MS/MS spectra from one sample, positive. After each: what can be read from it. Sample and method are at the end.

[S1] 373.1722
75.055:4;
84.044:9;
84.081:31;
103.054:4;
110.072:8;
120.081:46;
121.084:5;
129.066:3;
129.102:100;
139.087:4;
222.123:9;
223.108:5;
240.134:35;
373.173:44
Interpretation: Ion formula C15H25N4O7+; adduct and structure open. Confidence 1.00. tR 132 s. Collision energy 32.
Peak formulas, by exact mass: 373.173 C15H25N4O7+ precursor; 240.134 C11H18N3O3+; 223.108 C11H15N2O3+; 222.123 C11H16N3O2+; 129.102 C6H13N2O+; 120.081 C8H10N+; 110.072 C5H8N3+; 84.081 C5H10N+; 84.044 C4H6NO+
Chance of each structure: Glu-Lys-Asp, NCCCCC(NC(=O)C(N)CCC(=O)O)C(=O)NC(CC(=O)O)C(=O)O as [M+H-H2O]+ 18%; NCCCCC(NC(=O)C1CCC(=O)N1)C(=O)NC(CC(=O)O)C(=O)O as [M+H]+ (in silico) 5%; something else 77%

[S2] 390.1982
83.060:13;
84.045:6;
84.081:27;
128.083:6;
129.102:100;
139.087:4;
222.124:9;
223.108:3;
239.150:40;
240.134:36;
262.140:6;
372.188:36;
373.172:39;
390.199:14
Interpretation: Ion C15H28N5O7+, likely [M+H]+ of C15H27N5O7; structure open. Confidence 1.00. tR 132 s. Collision energy 32.
Peak formulas, by exact mass: 390.199 C15H28N5O7+ precursor; 373.172 C15H25N4O7+ (NH3 lost); 372.188 C15H26N5O6+ (H2O lost); 262.140 C10H20N3O5+; 240.134 C11H18N3O3+; 239.150 C11H19N4O2+; 222.124 C11H16N3O2+; 129.102 C6H13N2O+; 128.083 C5H10N3O+; 84.081 C5H10N+; 84.045 C4H6NO+; 83.060 C4H7N2+
Chance of each structure for C15H27N5O7 [M+H]+: Gln-Lys-Asp, NCCCCC(NC(=O)C(N)CCC(N)=O)C(=O)NC(CC(=O)O)C(=O)O 48%; something else 52%

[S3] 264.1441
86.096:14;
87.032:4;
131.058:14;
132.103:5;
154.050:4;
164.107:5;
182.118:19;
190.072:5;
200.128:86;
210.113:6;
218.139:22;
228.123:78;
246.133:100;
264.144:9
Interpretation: Level 3: related to the [M+H]+ ion of a known compound, CC(C)CC(NC(C=O)C(O)C(O)C(O)CO)C(=O)O, with -CH2O (-30.0106 Da). Ion C11H22NO6+, neutral C11H21NO6. The formula is firmer than the structure. tR 166 s. Collision energy 32.
Peak formulas, by exact mass: 264.144 C11H22NO6+ precursor; 246.133 C11H20NO5+ (H2O lost); 228.123 C11H18NO4+ (2 H2O lost); 218.139 C10H20NO4+ (CH2O2 lost); 210.113 C11H16NO3+ (3 H2O lost); 200.128 C10H18NO3+ (CH2O2 + H2O lost); 182.118 C10H16NO2+ (CH6O4 lost); 164.107 C10H14NO+; 132.103 C6H14NO2+; 86.096 C5H12N+

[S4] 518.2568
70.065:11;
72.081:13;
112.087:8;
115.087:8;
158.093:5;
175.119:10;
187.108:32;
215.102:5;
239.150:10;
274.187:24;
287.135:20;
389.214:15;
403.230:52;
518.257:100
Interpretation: Ion C20H36N7O9+, likely [M+H]+ of C20H35N7O9; structure open. Confidence 1.00. tR 156 s. Collision energy 32.
Peak formulas, by exact mass: 518.257 C20H36N7O9+ precursor; 403.230 C16H31N6O6+; 389.214 C15H29N6O6+; 274.187 C11H24N5O3+; 239.150 C11H19N4O2+; 187.108 C8H15N2O3+; 175.119 C6H15N4O2+; 158.093 C6H12N3O2+; 115.087 C5H11N2O+; 112.087 C5H10N3+; 72.081 C4H10N+; 70.065 C4H8N+
Chance of each structure for C20H35N7O9 [M+H]+: CC(C)C(NC(=O)C(N)CC(=O)O)C(=O)NC(CCCNC(=N)N)C(=O)NC(CCC(=O)O)C(=O)O (in silico) 15%; something else 85%

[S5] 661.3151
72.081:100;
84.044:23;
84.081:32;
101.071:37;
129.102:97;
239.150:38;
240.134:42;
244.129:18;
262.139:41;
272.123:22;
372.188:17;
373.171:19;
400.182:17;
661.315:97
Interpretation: Ion C26H45N8O12+, likely [M+H]+ of C26H44N8O12; structure open. Confidence 0.98. tR 135 s. Collision energy 32.
Peak formulas, by exact mass: 661.315 C26H45N8O12+ precursor; 272.123 C11H18N3O5+; 262.139 C10H20N3O5+; 244.129 C10H18N3O4+; 240.134 C11H18N3O3+; 129.102 C6H13N2O+; 101.071 C4H9N2O+; 84.081 C5H10N+; 84.044 C4H6NO+; 72.081 C4H10N+
Chance of each structure for C26H44N8O12 [M+H]+: CC(C)C(NC(=O)CNC(=O)C(N)CC(=O)O)C(=O)NC(CCC(N)=O)C(=O)NC(CCCCN)C(=O)NC(CC(=O)O)C(=O)O (in silico) 11%; something else 89%

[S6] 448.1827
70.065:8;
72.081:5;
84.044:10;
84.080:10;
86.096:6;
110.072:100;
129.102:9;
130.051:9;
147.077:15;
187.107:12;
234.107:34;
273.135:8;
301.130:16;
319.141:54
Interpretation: Ion C20H26N5O7+, likely [M+H]+ of C20H25N5O7; structure open. Confidence 0.99. tR 180 s. Collision energy 32.
Peak formulas, by exact mass: 319.141 C15H19N4O4+; 301.130 C15H17N4O3+; 273.135 C14H17N4O2+; 187.107 C8H15N2O3+; 147.077 C5H11N2O3+; 129.102 C6H13N2O+; 110.072 C5H8N3+; 86.096 C5H12N+; 84.080 C5H10N+; 84.044 C4H6NO+; 72.081 C4H10N+; 70.065 C4H8N+
Chance of each structure for C20H25N5O7 [M+H]+: NC(CCC(=O)NC(Cc1cnc[nH]1)C(=O)NC(Cc1ccc(O)cc1)C(=O)O)C(=O)O (in silico) 11%; NC(CCC(=O)O)C(=O)NC(Cc1cnc[nH]1)C(=O)NC(Cc1ccc(O)cc1)C(=O)O 5%; NC(Cc1cnc[nH]1)C(=O)NC(CCC(=O)O)C(=O)NC(Cc1ccc(O)cc1)C(=O)O 5%; NC(CCC(=O)O)C(=O)NC(Cc1ccc(O)cc1)C(=O)NC(Cc1cnc[nH]1)C(=O)O 4%; something else 75%

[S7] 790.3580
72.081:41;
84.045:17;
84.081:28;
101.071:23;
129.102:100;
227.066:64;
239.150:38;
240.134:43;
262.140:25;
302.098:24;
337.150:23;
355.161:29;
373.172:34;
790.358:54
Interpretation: Ion C31H52N9O15+, likely [M+H]+ of C31H51N9O15; structure open. Confidence 0.94. tR 167 s. Collision energy 32.
Peak formulas, by exact mass: 790.358 C31H52N9O15+ precursor; 337.150 C14H25O9+; 302.098 C11H16N3O7+; 262.140 C10H20N3O5+; 240.134 C11H18N3O3+; 239.150 C11H19N4O2+; 227.066 C9H11N2O5+; 129.102 C6H13N2O+; 101.071 C4H9N2O+; 84.081 C5H10N+; 84.045 C4H6NO+; 72.081 C4H10N+

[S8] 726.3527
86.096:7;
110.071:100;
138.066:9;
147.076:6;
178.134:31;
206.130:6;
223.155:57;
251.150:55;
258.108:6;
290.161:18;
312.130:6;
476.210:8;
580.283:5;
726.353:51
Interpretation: Ion C29H48N11O11+, likely [M+H]+ of C29H47N11O11; structure open. Confidence 0.99. tR 170 s. Collision energy 32.
Peak formulas, by exact mass: 726.353 C29H48N11O11+ precursor; 580.283 C24H38N9O8+; 476.210 C17H30N7O9+; 290.161 C14H20N5O2+; 223.155 C11H19N4O+; 206.130 C11H16N3O+; 178.134 C10H16N3+; 147.076 C5H11N2O3+; 138.066 C6H8N3O+; 110.071 C5H8N3+; 86.096 C5H12N+
Chance of each structure for C29H47N11O11 [M+H]+: CC(C)CC(NC(=O)C(N)Cc1cnc[nH]1)C(=O)NCC(=O)NCC(=O)NC(CO)C(=O)NC(CCC(N)=O)C(=O)NC(CCC(N)=O)C(=O)O (in silico) 11%; something else 89%

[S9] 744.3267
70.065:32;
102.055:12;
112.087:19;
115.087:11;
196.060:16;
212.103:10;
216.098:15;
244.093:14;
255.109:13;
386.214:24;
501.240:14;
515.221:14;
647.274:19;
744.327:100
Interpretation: Ion C28H46N11O13+, likely [M+H]+ of C28H45N11O13; structure open. Confidence 0.99. tR 145 s. Collision energy 32.
Peak formulas, by exact mass: 744.327 C28H46N11O13+ precursor; 647.274 C23H39N10O12+ (C5H7NO lost); 255.109 C10H15N4O4+; 244.093 C9H14N3O5+; 216.098 C8H14N3O4+; 212.103 C9H14N3O3+; 196.060 C9H10NO4+; 115.087 C5H11N2O+; 112.087 C5H10N3+; 102.055 C4H8NO2+; 70.065 C4H8N+
Chance of each structure for C28H45N11O13 [M+H]+: N=C(N)NCCCC(NC(=O)C(CC(=O)O)NC(=O)C(CCC(=O)O)NC(=O)C(N)CC(N)=O)C(=O)NC(CC(N)=O)C(=O)N1CCCC1C(=O)O (in silico) 13%; something else 87%

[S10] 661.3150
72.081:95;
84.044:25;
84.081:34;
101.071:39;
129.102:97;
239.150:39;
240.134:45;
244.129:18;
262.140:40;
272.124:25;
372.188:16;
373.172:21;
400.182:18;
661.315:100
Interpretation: Ion C26H45N8O12+, likely [M+H]+ of C26H44N8O12; structure open. Confidence 0.98. tR 163 s. Collision energy 32.
Peak formulas, by exact mass: 661.315 C26H45N8O12+ precursor; 272.124 C11H18N3O5+; 262.140 C10H20N3O5+; 244.129 C10H18N3O4+; 240.134 C11H18N3O3+; 239.150 C11H19N4O2+; 129.102 C6H13N2O+; 101.071 C4H9N2O+; 84.081 C5H10N+; 84.044 C4H6NO+; 72.081 C4H10N+
Chance of each structure for C26H44N8O12 [M+H]+: CC(C)C(NC(=O)CNC(=O)C(N)CC(=O)O)C(=O)NC(CCC(N)=O)C(=O)NC(CCCCN)C(=O)NC(CC(=O)O)C(=O)O (in silico) 11%; something else 89%

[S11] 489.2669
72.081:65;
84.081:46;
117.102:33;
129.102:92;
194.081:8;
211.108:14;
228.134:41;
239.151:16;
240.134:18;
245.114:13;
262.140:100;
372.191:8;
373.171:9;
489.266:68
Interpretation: Ion C20H37N6O8+, likely [M+H]+ of C20H36N6O8; structure open. Confidence 1.00. tR 132 s. Collision energy 32.
Peak formulas, by exact mass: 489.266 C20H37N6O8+ precursor; 373.171 C15H25N4O7+; 262.140 C10H20N3O5+; 245.114 C10H17N2O5+; 240.134 C11H18N3O3+; 239.151 C11H19N4O2+; 228.134 C10H18N3O3+; 211.108 C10H15N2O3+; 194.081 C10H12NO3+; 129.102 C6H13N2O+; 117.102 C5H13N2O+; 84.081 C5H10N+; 72.081 C4H10N+
Chance of each structure for C20H36N6O8 [M+H]+: CC(C)C(N)C(=O)NC(CCC(N)=O)C(=O)NC(CCCCN)C(=O)NC(CC(=O)O)C(=O)O (in silico) 17%; something else 83%

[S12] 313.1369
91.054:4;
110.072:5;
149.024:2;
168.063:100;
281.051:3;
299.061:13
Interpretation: Ion formula C12H22N2NaO6+; adduct and structure open. Confidence 0.98. tR 153 s. Collision energy 32.
Peak formulas, by exact mass: 168.063 C6H11NNaO3+

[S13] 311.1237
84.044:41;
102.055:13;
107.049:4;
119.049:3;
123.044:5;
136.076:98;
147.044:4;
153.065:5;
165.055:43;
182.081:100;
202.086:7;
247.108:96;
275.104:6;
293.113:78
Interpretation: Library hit: alpha-Glutamyl-Tyrosine; C14H18N2O6; [M+H]+; C(O)(=NC(Cc1ccc(O)cc1)C(=O)O)C(N)CCC(=O)O. tR 181 s. Collision energy 32.
Peak formulas, by exact mass: 293.113 C14H17N2O5+ (H2O lost); 247.108 C13H15N2O3+ (CH2O2 + H2O lost); 202.086 C12H12NO2+; 182.081 C9H12NO3+; 165.055 C9H9O3+; 153.065 C7H9N2O2+; 136.076 C8H10NO+ tyrosine immonium; 102.055 C4H8NO2+; 84.044 C4H6NO+

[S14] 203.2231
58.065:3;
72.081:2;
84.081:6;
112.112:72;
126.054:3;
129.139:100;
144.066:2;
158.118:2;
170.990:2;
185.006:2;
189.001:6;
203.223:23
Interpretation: [M+H]+ of Spermine (C10H26N4); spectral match. NCCCNCCCCNCCCN. tR 182 s. Collision energy 32.
Peak formulas, by exact mass: 203.223 C10H27N4+ precursor; 129.139 C7H17N2+ (C3H10N2 lost); 84.081 C5H10N+; 72.081 C4H10N+; 58.065 C3H8N+

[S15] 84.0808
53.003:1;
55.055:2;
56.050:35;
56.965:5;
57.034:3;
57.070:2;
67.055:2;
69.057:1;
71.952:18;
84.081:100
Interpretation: Ion formula C5H10N+; adduct and structure open. May be an in-source fragment. Confidence 1.00. tR 130 s. Collision energy 32.
Peak formulas, by exact mass: 84.081 C5H10N+ precursor; 67.055 C5H7+ (NH3 lost); 57.070 C4H9+ (HCN lost); 56.050 C3H6N+ (C2H4 lost); 55.055 C4H7+ (CH3N lost)

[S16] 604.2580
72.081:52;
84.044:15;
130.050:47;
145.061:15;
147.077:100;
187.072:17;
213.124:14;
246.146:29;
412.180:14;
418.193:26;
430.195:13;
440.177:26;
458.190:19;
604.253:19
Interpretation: Ion C23H38N7O12+, likely [M+H]+ of C23H37N7O12; structure open. Class: Polypeptides. Confidence 0.97. tR 183 s. Collision energy 32.
Peak formulas, by exact mass: 604.253 C23H38N7O12+ precursor; 213.124 C10H17N2O3+; 187.072 C7H11N2O4+; 147.077 C5H11N2O3+; 145.061 C5H9N2O3+; 130.050 C5H8NO3+; 84.044 C4H6NO+; 72.081 C4H10N+

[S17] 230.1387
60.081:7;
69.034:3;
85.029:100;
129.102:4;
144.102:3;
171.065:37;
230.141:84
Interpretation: CAR 4:1, C11H19NO4, [M+H]+; acylcarnitine by its class-specific fragments. tR 171 s. Collision energy 32.
Peak formulas, by exact mass: 230.141 C11H20NO4+ precursor; 171.065 C8H11O4+ (C3H9N lost); 85.029 C4H5O2+; 60.081 C3H10N+

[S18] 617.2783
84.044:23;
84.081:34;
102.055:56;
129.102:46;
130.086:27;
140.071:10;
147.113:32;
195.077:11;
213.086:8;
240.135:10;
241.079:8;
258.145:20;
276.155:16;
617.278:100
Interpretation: Ion C25H41N6O12+, likely [M+H]+ of C25H40N6O12; structure open. Confidence 0.92. tR 176 s. Collision energy 32.
Peak formulas, by exact mass: 617.278 C25H41N6O12+ precursor; 276.155 C11H22N3O5+; 258.145 C11H20N3O4+; 240.135 C11H18N3O3+; 213.086 C7H11N5O3+•; 195.077 C9H11N2O3+; 147.113 C6H15N2O2+; 140.071 C7H10NO2+; 130.086 C6H12NO2+; 129.102 C6H13N2O+; 102.055 C4H8NO2+; 84.081 C5H10N+; 84.044 C4H6NO+
Chance of each structure for C25H40N6O12 [M+H]+: CC(O)C(NC(=O)C1CCC(=O)N1)C(=O)NC(CCC(=O)O)C(=O)NC(CCC(=O)O)C(=O)NC(CCCCN)C(=O)O (in silico) 21%; something else 79%

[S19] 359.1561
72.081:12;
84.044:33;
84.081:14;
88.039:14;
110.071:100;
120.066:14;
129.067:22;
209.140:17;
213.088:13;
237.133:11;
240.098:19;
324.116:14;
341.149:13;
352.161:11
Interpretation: Ion C14H23N4O7+, likely [M+H]+ of C14H22N4O7; structure open. Confidence 0.94. tR 167 s. Collision energy 32.
Peak formulas, by exact mass: 240.098 C10H14N3O4+; 237.133 C10H21O6+; 209.140 C10H17N4O+; 129.067 C5H9N2O2+; 120.066 C4H10NO3+; 110.071 C5H8N3+; 88.039 C3H6NO2+; 84.081 C5H10N+; 84.044 C4H6NO+; 72.081 C4H10N+

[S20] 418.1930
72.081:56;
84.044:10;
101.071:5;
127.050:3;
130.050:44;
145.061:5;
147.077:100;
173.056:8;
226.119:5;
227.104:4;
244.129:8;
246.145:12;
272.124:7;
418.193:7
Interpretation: Ion C16H28N5O8+, likely [M+H]+ of C16H27N5O8; structure open. Confidence 1.00. tR 144 s. Collision energy 32.
Peak formulas, by exact mass: 418.193 C16H28N5O8+ precursor; 272.124 C11H18N3O5+; 246.145 C10H20N3O4+; 244.129 C10H18N3O4+; 226.119 C10H16N3O3+; 173.056 C6H9N2O4+; 147.077 C5H11N2O3+; 145.061 C5H9N2O3+; 130.050 C5H8NO3+; 101.071 C4H9N2O+; 84.044 C4H6NO+; 72.081 C4H10N+
Chance of each structure for C16H27N5O8 [M+H]+: CC(C)C(NC(=O)CNC(=O)C(N)CC(=O)O)C(=O)NC(CCC(N)=O)C(=O)O (in silico) 7%; CC(C)C(NC(=O)C(CC(=O)O)NC(=O)CN)C(=O)NC(CCC(N)=O)C(=O)O (in silico) 6%; something else 87%

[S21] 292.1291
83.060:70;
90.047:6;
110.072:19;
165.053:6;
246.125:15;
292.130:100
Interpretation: Ion formula C14H18N3O4+; adduct and structure open. Class: Carboxylic acids and derivatives. Confidence 0.97. tR 172 s. Collision energy 32.
Peak formulas, by exact mass: 292.130 C14H18N3O4+ precursor; 246.125 C13H16N3O2+ (CH2O2 lost); 110.072 C5H8N3+; 83.060 C4H7N2+
Chance of each structure for C14H17N3O4 [M+H]+: O=C(O)C(Cc1cnc[nH]1)NCCc1cc(O)ccc1O 8%; O=C(O)C(Cc1cnc[nH]1)N1C(=O)C2CCCCC2C1=O 4%; O=C(O)C(Cc1cnc[nH]1)NCCc1ccc(O)cc1O 3%; something else 85%

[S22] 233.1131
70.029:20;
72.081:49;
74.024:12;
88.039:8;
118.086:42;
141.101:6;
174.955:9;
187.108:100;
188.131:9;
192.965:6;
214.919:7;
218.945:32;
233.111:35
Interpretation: Ion C9H17N2O5+, likely [M+H]+ of C9H16N2O5; structure open. Confidence 0.95. tR 143 s. Collision energy 32.
Peak formulas, by exact mass: 233.111 C9H17N2O5+ precursor; 187.108 C8H15N2O3+ (CH2O2 lost); 118.086 C5H12NO2+; 88.039 C3H6NO2+; 74.024 C2H4NO2+; 72.081 C4H10N+; 70.029 C3H4NO+
Chance of each structure for C9H16N2O5 [M+H]+: CC(C)C(NC(=O)CC(N)C(=O)O)C(=O)O 46%; Aspartyl-Valine, CC(C)C(NC(=O)C(N)CC(=O)O)C(=O)O 17%; something else 37%

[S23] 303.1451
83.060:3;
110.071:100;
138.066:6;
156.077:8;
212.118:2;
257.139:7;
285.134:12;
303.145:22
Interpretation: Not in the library, but it fragments like a known compound (O=C(Cc1ccccc1)NC(Cc1cnc[nH]1)C(=O)O) offset by +29.0265 = +CH3N. Formula C15H18N4O3, [M+H]+. The formula is firmer than the structure. tR 151 s. Collision energy 32.
Peak formulas, by exact mass: 303.145 C15H19N4O3+ precursor; 285.134 C15H17N4O2+ (H2O lost); 257.139 C14H17N4O+ (CH2O2 lost); 156.077 C6H10N3O2+; 110.071 C5H8N3+; 83.060 C4H7N2+

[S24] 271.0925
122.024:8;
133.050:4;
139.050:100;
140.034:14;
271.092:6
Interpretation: Ion C11H15N2O6+, likely [M+H]+ of C11H14N2O6; structure open. Confidence 0.86. tR 153 s. Collision energy 32.
Peak formulas, by exact mass: 271.092 C11H15N2O6+ precursor; 140.034 C6H6NO3+; 139.050 C6H7N2O2+; 122.024 C6H4NO2+
Chance of each structure for C11H14N2O6 [M+H]+: 1 Beta-ribofuranosylpyridin-4-one 3-carboxamide, NC(=O)c1cn(C2OC(CO)C(O)C2O)ccc1=O 7%; NC(=O)c1cccn(C2OC(CO)C(O)C2O)c1=O 6%; something else 87%

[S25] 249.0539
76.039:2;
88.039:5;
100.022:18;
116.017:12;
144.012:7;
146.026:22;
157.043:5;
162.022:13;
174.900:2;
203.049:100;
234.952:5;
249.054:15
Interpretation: Ion C8H13N2O5S+, likely [M+H]+ of C8H12N2O5S; structure open. Class: Carboxylic acids and derivatives. Confidence 0.97. tR 164 s. Collision energy 32.
Peak formulas, by exact mass: 249.054 C8H13N2O5S+ precursor; 203.049 C7H11N2O3S+ (CH2O2 lost); 162.022 C5H8NO3S+ (C3H5NO2 lost); 157.043 C6H9N2OS+ (C2H4O4 lost); 146.026 C5H8NO2S+; 144.012 C5H6NO2S+; 116.017 C4H6NOS+; 100.022 C4H6NS+; 88.039 C3H6NO2+
Chance of each structure for C8H12N2O5S [M+H]+: CC1(C(=O)O)NC(C(=O)NCC(=O)O)CS1 (in silico) 17%; O=C(O)CNC(=O)C1CSCC(C(=O)O)N1 (in silico) 3%; something else 80%

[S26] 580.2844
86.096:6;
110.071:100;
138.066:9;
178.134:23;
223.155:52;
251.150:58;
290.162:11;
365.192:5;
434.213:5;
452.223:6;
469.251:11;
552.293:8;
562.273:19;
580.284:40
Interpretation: Ion C24H38N9O8+, likely [M+H]+ of C24H37N9O8; structure open. Confidence 0.95. tR 170 s. Collision energy 32.
Peak formulas, by exact mass: 580.284 C24H38N9O8+ precursor; 562.273 C24H36N9O7+ (H2O lost); 469.251 C19H33N8O6+; 365.192 C15H29N2O8+; 290.162 C14H20N5O2+; 251.150 C12H19N4O2+; 223.155 C11H19N4O+; 178.134 C10H16N3+; 138.066 C6H8N3O+; 110.071 C5H8N3+; 86.096 C5H12N+

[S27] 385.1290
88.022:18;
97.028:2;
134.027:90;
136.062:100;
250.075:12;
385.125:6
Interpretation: S-adenosylhomocysteine, C14H20N6O5S, [M+H]+, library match (level 2). SMILES Nc1ncnc2c1ncn2C1OC(CSCCC(N)C(=O)O)C(O)C1O. tR 129 s. Collision energy 32.
Peak formulas, by exact mass: 385.125 C14H21N6O5S+ precursor; 250.075 C9H16NO5S+; 136.062 C5H6N5+ protonated adenine; 134.027 C4H8NO2S+; 97.028 C5H5O2+; 88.022 C3H6NS+

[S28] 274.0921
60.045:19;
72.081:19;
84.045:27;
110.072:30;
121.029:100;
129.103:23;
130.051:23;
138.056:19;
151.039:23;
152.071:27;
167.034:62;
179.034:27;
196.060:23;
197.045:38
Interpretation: Ion formula C11H16NO7+; adduct and structure open. Confidence 1.00. tR 169 s. Collision energy 32.
Peak formulas, by exact mass: 197.045 C9H9O5+ (C2H7NO2 lost); 196.060 C9H10NO4+ (C2H6O3 lost); 179.034 C9H7O4+ (C2H9NO3 lost); 167.034 C8H7O4+; 152.071 C8H10NO2+; 151.039 C8H7O3+; 138.056 C7H8NO2+; 130.051 C5H8NO3+; 121.029 C7H5O2+; 84.045 C4H6NO+; 72.081 C4H10N+; 60.045 C2H6NO+

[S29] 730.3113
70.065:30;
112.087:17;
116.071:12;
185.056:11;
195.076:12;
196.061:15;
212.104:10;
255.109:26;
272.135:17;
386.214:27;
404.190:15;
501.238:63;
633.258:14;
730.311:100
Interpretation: Ion C27H44N11O13+, likely [M+H]+ of C27H43N11O13; structure open. Confidence 0.97. tR 144 s. Collision energy 32.
Peak formulas, by exact mass: 730.311 C27H44N11O13+ precursor; 633.258 C22H37N10O12+ (C5H7NO lost); 501.238 C14H33N10O10+; 255.109 C10H15N4O4+; 212.104 C11H16O4+•; 196.061 C9H10NO4+; 195.076 C9H11N2O3+; 116.071 C5H10NO2+; 112.087 C5H10N3+; 70.065 C4H8N+
Chance of each structure for C27H43N11O13 [M+H]+: N=C(N)NCCCC(NC(=O)C(CC(=O)O)NC(=O)C(CC(=O)O)NC(=O)C(N)CC(N)=O)C(=O)NC(CC(N)=O)C(=O)N1CCCC1C(=O)O (in silico) 11%; something else 89%

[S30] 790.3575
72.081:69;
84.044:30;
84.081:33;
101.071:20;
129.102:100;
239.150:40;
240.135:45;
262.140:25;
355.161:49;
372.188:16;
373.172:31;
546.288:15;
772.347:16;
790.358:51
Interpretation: Ion C31H52N9O15+, likely [M+H]+ of C31H51N9O15; structure open. Confidence 0.94. tR 145 s. Collision energy 32.
Peak formulas, by exact mass: 790.358 C31H52N9O15+ precursor; 772.347 C31H50N9O14+ (H2O lost); 262.140 C10H20N3O5+; 240.135 C11H18N3O3+; 239.150 C11H19N4O2+; 129.102 C6H13N2O+; 101.071 C4H9N2O+; 84.081 C5H10N+; 84.044 C4H6NO+; 72.081 C4H10N+

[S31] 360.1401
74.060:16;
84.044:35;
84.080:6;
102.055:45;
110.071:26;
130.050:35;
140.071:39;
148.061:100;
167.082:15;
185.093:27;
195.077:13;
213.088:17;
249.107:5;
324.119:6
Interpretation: Ion C14H22N3O8+, likely [M+H]+ of C14H21N3O8; structure open. Confidence 0.97. tR 175 s. Collision energy 32.
Peak formulas, by exact mass: 324.119 C14H18N3O6+ (2 H2O lost); 213.088 C9H13N2O4+; 195.077 C9H11N2O3+; 185.093 C8H13N2O3+; 167.082 C8H11N2O2+; 148.061 C5H10NO4+; 140.071 C7H10NO2+; 130.050 C5H8NO3+; 110.071 C5H8N3+; 102.055 C4H8NO2+; 84.080 C5H10N+; 84.044 C4H6NO+; 74.060 C3H8NO+
Chance of each structure: CC(O)C(NC(=O)C1CCC(=O)N1)C(=O)NC(CCC(=O)O)C(=O)O as [M+H]+ (in silico) 16%; Glu-Thr-Glu, CC(O)C(NC(=O)C(N)CCC(=O)O)C(=O)NC(CCC(=O)O)C(=O)O as [M+H-H2O]+ 6%; something else 78%

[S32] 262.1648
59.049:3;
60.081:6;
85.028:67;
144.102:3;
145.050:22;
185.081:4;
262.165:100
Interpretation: acylcarnitine; CAR 5:0;O; C12H23NO5; [M+H]+. Only the carbons, unsaturation and extra oxygens of the chain are known. tR 170 s. Collision energy 32.
Peak formulas, by exact mass: 262.165 C12H24NO5+ precursor; 185.081 C9H13O4+ (C3H11NO lost); 145.050 C6H9O4+; 144.102 C7H14NO2+; 85.028 C4H5O2+; 60.081 C3H10N+

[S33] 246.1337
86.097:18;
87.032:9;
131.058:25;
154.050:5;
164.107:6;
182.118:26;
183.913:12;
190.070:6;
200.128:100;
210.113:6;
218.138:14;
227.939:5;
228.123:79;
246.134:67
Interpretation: Ion formula C11H20NO5+; adduct and structure open. Confidence 1.00. tR 168 s. Collision energy 32.
Peak formulas, by exact mass: 246.134 C11H20NO5+ precursor; 228.123 C11H18NO4+ (H2O lost); 218.138 C10H20NO4+ (CO lost); 210.113 C11H16NO3+ (2 H2O lost); 200.128 C10H18NO3+ (CH2O2 lost); 190.070 C7H12NO5+ (C4H8 lost); 182.118 C10H16NO2+ (CH2O2 + H2O lost); 164.107 C10H14NO+ (CH6O4 lost); 86.097 C5H12N+

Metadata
Source: Homo sapiens
Acquired on: Thermo Q Exactive HF-X Orbitrap
Preparation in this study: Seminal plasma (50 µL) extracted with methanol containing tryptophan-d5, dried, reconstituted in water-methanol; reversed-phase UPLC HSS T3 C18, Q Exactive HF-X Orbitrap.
Clinical group: normal semen quality
Birth outcome: Not-live birth
Material: seminal plasma
This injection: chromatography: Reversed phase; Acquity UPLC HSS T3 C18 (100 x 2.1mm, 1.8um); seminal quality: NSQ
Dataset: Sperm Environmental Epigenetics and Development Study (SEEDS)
